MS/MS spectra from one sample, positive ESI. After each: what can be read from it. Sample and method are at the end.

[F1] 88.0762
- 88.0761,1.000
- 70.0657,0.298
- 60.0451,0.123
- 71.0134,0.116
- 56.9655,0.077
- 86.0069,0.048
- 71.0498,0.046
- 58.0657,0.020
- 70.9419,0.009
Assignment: C4H10NO+; most likely C4H9NO as [M+H]+. No structure assigned. tR 23 s.
Peak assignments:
58.0657 C3H8N+ (loss of CH2O)
60.0451 C2H6NO+ (loss of C2H4)
70.0657 C4H8N+ (loss of H2O)
71.0498 C4H7O+ (loss of NH3)
88.0761 precursor
Possible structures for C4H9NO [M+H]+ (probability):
0.43 N-ethylacetamide, CCNC(C)=O
0.06 3-methylazetidin-2-ol, CC1CNC1O
0.06 1-methylazetidin-2-ol, CN1CCC1O
0.04 2-methylazetidin-2-ol, CC1(O)CCN1
0.41 other

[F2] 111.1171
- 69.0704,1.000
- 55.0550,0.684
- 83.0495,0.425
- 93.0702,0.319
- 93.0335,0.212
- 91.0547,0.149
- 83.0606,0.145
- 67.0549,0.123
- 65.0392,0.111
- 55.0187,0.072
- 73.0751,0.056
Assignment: Composition C8H15+; not identified further. tR 6 s.
Peak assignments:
55.0550 C4H7+ (loss of C4H8)
67.0549 C5H7+ (loss of C3H8)
69.0704 C5H9+ (loss of C3H6)

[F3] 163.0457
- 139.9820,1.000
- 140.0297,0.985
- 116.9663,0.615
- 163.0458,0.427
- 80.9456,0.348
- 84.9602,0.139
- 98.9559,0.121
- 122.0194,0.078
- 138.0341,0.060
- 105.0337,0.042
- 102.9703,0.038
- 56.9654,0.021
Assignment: No confident match or formula. tR 179 s.

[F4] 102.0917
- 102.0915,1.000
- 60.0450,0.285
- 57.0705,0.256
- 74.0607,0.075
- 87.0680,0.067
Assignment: Composition C5H12NO+; not identified further. tR 5 s.
Peak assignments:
57.0705 C4H9+ (loss of CH3NO)
60.0450 C2H6NO+ (loss of C3H6)
74.0607 C3H8NO+ (loss of C2H4)
102.0915 precursor

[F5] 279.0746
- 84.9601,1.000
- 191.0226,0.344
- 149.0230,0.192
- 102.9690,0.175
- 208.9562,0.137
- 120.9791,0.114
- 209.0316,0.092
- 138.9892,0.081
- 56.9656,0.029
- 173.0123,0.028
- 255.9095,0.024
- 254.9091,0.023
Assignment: Unassigned. tR 49 s.

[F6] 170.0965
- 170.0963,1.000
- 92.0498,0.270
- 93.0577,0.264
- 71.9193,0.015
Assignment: Composition C12H12N+; not identified further. tR 4 s.
Peak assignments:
92.0498 C6H6N+ (loss of C6H6)
93.0577 C6H7N+•
170.0963 precursor

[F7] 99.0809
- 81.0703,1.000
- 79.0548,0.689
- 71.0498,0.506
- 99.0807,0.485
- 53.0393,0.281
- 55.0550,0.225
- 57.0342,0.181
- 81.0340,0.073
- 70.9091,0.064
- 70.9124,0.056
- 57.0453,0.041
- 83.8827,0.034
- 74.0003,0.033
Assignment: C6H11O+; most likely C6H10O as [M+H]+. No structure assigned. Likely class: Organooxygen compounds. tR 12 s.
Peak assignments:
53.0393 C4H5+ (loss of C2H6O)
55.0550 C4H7+ (loss of C2H4O)
57.0342 C3H5O+ (loss of C3H6)
71.0498 C4H7O+ (loss of C2H4)
81.0703 C6H9+ (loss of H2O)
99.0807 precursor
Possible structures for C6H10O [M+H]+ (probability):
0.32 hexenal, CCCC=CC=O
0.13 Cyclohexanone, O=C1CCCCC1
0.04 4-hexen-3-one, CC=CC(=O)CC
0.51 other

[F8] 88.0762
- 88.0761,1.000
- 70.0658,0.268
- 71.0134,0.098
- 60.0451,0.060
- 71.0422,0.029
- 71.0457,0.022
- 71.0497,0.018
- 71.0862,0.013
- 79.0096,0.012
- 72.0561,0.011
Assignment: C4H10NO+; most likely C4H9NO as [M+H]+. No structure assigned. tR 178 s.
Peak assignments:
60.0451 C2H6NO+ (loss of C2H4)
70.0658 C4H8N+ (loss of H2O)
71.0497 C4H7O+ (loss of NH3)
88.0761 precursor
Possible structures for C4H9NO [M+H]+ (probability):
0.32 2-(1-Aziridinyl)ethanol, OCCN1CC1
0.06 pyrrolidin-3-ol, OC1CCNC1
0.05 3-aminobutan-2-one, CC(=O)C(C)N
0.57 other

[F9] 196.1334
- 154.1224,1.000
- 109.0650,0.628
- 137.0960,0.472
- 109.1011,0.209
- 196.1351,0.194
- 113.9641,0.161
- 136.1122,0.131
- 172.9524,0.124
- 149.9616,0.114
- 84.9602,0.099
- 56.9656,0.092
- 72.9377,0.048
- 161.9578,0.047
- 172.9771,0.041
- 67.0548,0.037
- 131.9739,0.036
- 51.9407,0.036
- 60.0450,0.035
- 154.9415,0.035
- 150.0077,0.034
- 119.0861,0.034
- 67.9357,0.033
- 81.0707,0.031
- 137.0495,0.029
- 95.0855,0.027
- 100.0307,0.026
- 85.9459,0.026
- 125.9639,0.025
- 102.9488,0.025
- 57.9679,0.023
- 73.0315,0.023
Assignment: Composition C11H18NO2+; not identified further. tR 162 s.
Peak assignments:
109.0650 C7H9O+ (loss of C4H9NO)
109.1011 C8H13+ (loss of C3H5NO2)
136.1122 C9H14N+ (loss of C2H4O2)
137.0960 C9H13O+ (loss of C2H5NO)
154.1224 C9H16NO+ (loss of C2H2O)
196.1351 precursor

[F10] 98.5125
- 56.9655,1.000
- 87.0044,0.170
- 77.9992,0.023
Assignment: No annotation. tR 125 s.

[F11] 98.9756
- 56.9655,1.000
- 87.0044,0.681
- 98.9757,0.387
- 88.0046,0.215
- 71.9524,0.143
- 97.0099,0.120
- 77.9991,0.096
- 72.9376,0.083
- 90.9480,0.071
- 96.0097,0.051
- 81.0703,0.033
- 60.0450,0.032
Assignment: Not annotated. tR 52 s.

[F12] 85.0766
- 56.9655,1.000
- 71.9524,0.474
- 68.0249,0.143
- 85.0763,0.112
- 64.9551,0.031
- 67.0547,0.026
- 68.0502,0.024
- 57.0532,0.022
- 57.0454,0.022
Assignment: Not annotated. tR 107 s.

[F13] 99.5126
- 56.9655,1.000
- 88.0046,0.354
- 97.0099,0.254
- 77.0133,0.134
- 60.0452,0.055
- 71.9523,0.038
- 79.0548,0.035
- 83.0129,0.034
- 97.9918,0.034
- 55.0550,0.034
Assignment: Unassigned. tR 59 s.

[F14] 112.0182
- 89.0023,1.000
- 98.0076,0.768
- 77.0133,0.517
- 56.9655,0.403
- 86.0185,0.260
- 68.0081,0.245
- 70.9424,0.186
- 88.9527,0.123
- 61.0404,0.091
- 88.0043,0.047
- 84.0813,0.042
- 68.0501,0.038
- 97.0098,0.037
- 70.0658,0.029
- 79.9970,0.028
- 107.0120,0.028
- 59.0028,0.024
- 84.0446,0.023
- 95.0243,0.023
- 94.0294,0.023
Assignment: Unknown. tR 131 s.

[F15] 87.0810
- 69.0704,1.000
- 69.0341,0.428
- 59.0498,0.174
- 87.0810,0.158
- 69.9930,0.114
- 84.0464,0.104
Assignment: C5H11O+; most likely C5H10O as [M+H]+. No structure assigned. Likely class: Organooxygen compounds. tR 8 s.
Peak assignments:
59.0498 C3H7O+ (loss of C2H4)
69.0704 C5H9+ (loss of H2O)
87.0810 precursor
Possible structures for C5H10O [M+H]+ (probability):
0.36 2-methyl-3-buten-2-ol, C=CC(C)(C)O
0.08 Cyclopentanol, OC1CCCC1
0.03 2-Pentanone, CCCC(C)=O
0.03 Isovaleraldehyde, CC(C)CC=O
0.03 2-methylbutanal, CCC(C)C=O
0.47 other

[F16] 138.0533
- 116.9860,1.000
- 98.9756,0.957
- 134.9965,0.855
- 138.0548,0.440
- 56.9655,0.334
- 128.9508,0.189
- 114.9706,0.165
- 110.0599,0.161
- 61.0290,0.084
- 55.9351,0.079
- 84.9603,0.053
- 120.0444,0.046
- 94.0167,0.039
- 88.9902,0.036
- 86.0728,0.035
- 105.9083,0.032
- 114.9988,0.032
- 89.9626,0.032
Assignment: No annotation. tR 62 s.

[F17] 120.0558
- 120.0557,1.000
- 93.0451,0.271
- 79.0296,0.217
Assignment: Composition C6H6N3+; not identified further. tR 2 s.
Peak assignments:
79.0296 C4H3N2+ (loss of C2H3N)
93.0451 C5H5N2+ (loss of HCN)
120.0557 precursor

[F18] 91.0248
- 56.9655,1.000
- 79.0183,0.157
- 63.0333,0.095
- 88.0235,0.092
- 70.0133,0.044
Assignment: Unassigned. tR 74 s.

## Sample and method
Instrument: Q Exactive Plus
Preparation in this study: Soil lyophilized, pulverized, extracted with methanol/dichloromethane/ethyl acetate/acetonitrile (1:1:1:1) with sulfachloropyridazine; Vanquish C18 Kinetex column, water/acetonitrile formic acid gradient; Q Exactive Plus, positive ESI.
Sample metadata: state: OK; setting: city; method: C18 reverse phase, positive mode, Q Exactive Plus; material: backyard soil; extract: methanol/dichloromethane/ethyl acetate/acetonitrile 1:1:1:1
Study: Universtiy of Oklahoma USA soils 2019
